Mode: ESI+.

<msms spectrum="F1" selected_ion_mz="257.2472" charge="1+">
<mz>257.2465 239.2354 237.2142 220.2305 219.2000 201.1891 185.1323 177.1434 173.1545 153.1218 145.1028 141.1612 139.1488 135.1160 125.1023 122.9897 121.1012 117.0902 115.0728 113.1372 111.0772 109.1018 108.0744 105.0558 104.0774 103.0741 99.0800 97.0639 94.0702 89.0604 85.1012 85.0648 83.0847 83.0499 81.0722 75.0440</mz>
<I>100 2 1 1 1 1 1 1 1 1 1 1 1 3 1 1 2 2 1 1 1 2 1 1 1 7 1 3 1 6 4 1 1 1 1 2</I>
<ann>"C16H33O2+ (precursor)" "C16H31O+" "" "" "" "" "" "" "" "" "" "" "" "C10H15+" "" "" "C9H13+" "C6H13O2+" "" "" "" "" "" "" "" "C5H11O2+" "C6H11O+" "C6H9O+" "" "" "C6H13+" "C5H9O+" "C6H11+" "" "" "C3H7O2+"</ann>
</msms>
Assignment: Ion formula C16H33O2+; adduct and structure open. Likely class: Fatty Acyls. Elutes at 464 s.
Structure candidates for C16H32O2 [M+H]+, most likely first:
Methyl pentadecanoate, CCCCCCCCCCCCCCC(=O)OC, p=0.25
Ethyl myristate, CCCCCCCCCCCCCC(=O)OCC, p=0.04
none of these, p=0.71

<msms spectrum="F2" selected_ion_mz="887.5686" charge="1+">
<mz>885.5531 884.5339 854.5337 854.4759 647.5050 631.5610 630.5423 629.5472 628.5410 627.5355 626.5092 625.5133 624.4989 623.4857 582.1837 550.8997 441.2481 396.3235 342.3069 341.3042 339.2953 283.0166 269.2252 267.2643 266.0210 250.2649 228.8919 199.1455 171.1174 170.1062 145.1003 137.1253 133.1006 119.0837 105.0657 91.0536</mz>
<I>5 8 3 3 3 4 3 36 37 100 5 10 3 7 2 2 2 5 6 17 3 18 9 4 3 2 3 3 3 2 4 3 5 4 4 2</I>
<ann>"" "" "" "" "" "C41H75O4+" "" "C41H73O4+" "" "C41H71O4+" "" "" "" "C37H67O7+" "" "" "" "" "" "C21H41O3+" "" "" "C20H29+" "" "" "" "" "" "" "" "C11H13+" "" "C10H13+" "" "" ""</ann>
</msms>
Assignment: C47H84O13P+; most likely C47H83O13P as [M+H]+. No structure assigned. Elutes at 459 s.

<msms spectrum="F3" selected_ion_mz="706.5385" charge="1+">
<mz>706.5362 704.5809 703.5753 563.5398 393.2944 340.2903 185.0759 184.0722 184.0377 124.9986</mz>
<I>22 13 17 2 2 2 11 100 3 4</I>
<ann>"C38H77NO8P+ (precursor)" "" "" "" "" "" "" "C5H15NO4P+" "" ""</ann>
</msms>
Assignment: Lipid: PC 30:0 (C38H76NO8P, [M+H]+). Sum composition; the individual chains are not resolved. Elutes at 472 s.

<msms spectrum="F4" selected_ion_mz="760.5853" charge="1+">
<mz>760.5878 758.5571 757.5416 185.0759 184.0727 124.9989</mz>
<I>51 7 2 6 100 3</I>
<ann>"C42H83NO8P+ (precursor)" "" "" "" "C5H15NO4P+" ""</ann>
</msms>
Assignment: Fragments are those of a phosphatidylcholine. Mass fits PC 34:1, C42H82NO8P, as [M+H]+. Sum composition; the individual chains are not resolved. Elutes at 451 s.

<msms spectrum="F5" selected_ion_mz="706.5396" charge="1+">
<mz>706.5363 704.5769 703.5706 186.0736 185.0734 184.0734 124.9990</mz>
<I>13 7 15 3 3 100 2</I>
<ann>"C38H77NO8P+ (precursor)" "" "" "" "" "C5H15NO4P+" ""</ann>
</msms>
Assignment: Lipid: PC 30:0 (C38H76NO8P, [M+H]+). Only the total of carbons and double bonds is known. Elutes at 471 s.

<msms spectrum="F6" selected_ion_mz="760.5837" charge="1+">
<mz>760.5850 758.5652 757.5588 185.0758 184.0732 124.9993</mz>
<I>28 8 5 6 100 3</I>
<ann>"C42H83NO8P+ (precursor)" "" "" "" "C5H15NO4P+" ""</ann>
</msms>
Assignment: Level 3: PC 34:1 | C42H82NO8P | [M+H]+. Elutes at 464 s.

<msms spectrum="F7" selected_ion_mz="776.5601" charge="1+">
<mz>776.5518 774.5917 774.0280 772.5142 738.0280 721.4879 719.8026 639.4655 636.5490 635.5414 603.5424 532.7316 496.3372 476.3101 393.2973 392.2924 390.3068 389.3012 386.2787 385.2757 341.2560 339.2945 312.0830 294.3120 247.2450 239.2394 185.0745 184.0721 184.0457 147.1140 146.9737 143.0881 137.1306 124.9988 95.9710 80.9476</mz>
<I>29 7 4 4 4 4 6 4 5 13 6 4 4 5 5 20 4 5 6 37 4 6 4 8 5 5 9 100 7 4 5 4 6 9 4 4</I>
<ann>"C45H79NO7P+ (precursor)" "" "" "" "" "" "" "" "" "" "" "" "" "C24H47NO6P+" "" "" "" "C25H41O3+" "" "C28H35N+•" "" "" "" "" "" "" "" "C5H15NO4P+" "" "" "" "" "" "C2H6O4P+" "" ""</ann>
</msms>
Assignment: Ion formula C45H79NO7P+; adduct and structure open. Elutes at 459 s.

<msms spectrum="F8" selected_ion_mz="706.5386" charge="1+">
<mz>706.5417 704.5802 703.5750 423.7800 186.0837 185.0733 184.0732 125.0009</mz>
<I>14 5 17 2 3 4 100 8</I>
<ann>"C38H77NO8P+ (precursor)" "" "" "" "" "" "C5H15NO4P+" ""</ann>
</msms>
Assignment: Lipid: PC 30:0 (C38H76NO8P, [M+H]+). Sum composition; the individual chains are not resolved. Elutes at 470 s.

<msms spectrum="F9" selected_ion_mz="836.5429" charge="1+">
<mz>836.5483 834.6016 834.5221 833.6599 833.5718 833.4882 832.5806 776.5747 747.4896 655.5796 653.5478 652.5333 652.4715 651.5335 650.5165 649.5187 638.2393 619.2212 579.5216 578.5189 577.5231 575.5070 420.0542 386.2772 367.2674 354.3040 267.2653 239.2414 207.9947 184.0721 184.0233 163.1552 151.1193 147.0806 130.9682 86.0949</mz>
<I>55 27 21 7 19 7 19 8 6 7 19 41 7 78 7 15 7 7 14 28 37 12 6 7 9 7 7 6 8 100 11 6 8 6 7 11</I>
<ann>"C46H79NO10P+ (precursor)" "" "" "" "" "" "" "" "C43H72O8P+" "" "C43H73O4+" "" "" "" "" "" "" "" "" "" "" "" "" "" "C18H39O7+" "" "" "" "" "" "C7H6NO5+" "" "" "C10H11O+" "" ""</ann>
</msms>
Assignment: [M+H]+ of PS 40:6, C46H78NO10P (rule-based lipid annotation). Only the total of carbons and double bonds is known. Elutes at 461 s.

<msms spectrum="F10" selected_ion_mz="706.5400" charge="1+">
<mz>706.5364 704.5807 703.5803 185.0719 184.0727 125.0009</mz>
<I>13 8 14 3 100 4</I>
<ann>"C38H77NO8P+ (precursor)" "" "" "" "C5H15NO4P+" ""</ann>
</msms>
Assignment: Level 3: PC 30:0 | C38H76NO8P | [M+H]+. Elutes at 455 s.

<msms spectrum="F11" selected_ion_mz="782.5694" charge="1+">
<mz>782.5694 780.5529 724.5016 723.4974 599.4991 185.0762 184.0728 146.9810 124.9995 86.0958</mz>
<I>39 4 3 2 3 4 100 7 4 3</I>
<ann>"C42H82NNaO8P+ (precursor)" "" "" "" "" "" "" "C2H5NaO4P+" "" ""</ann>
</msms>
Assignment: Ion formula C42H82NNaO8P+; adduct and structure open. Likely class: Glycerophospholipids. This ion alone may not settle the call. Elutes at 464 s.

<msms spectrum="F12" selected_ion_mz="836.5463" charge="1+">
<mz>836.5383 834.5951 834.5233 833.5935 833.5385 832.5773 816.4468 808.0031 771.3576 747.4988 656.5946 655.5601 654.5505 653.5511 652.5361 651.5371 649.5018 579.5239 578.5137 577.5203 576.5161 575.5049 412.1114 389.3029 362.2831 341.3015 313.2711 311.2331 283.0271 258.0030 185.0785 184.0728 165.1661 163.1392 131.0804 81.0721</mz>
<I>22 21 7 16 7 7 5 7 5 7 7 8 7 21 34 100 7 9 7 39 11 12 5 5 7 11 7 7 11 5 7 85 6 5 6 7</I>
<ann>"C46H79NO10P+ (precursor)" "" "" "" "" "" "" "" "" "" "C43H78NO3+" "C43H75O4+" "" "C43H73O4+" "" "" "C39H69O7+" "" "C36H68NO4+" "" "C33H70NO6+" "C40H65NO+•" "" "C25H41O3+" "C26H36N+" "C21H41O3+" "C19H37O3+" "C15H36O4P+" "" "" "" "" "" "" "" ""</ann>
</msms>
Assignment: Level 3: PS 40:6 | C46H78NO10P | [M+H]+. Elutes at 449 s.

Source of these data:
Sample origin: Mus musculus
Mass spectrometer: maXis
Study: CalTech murine model autism study
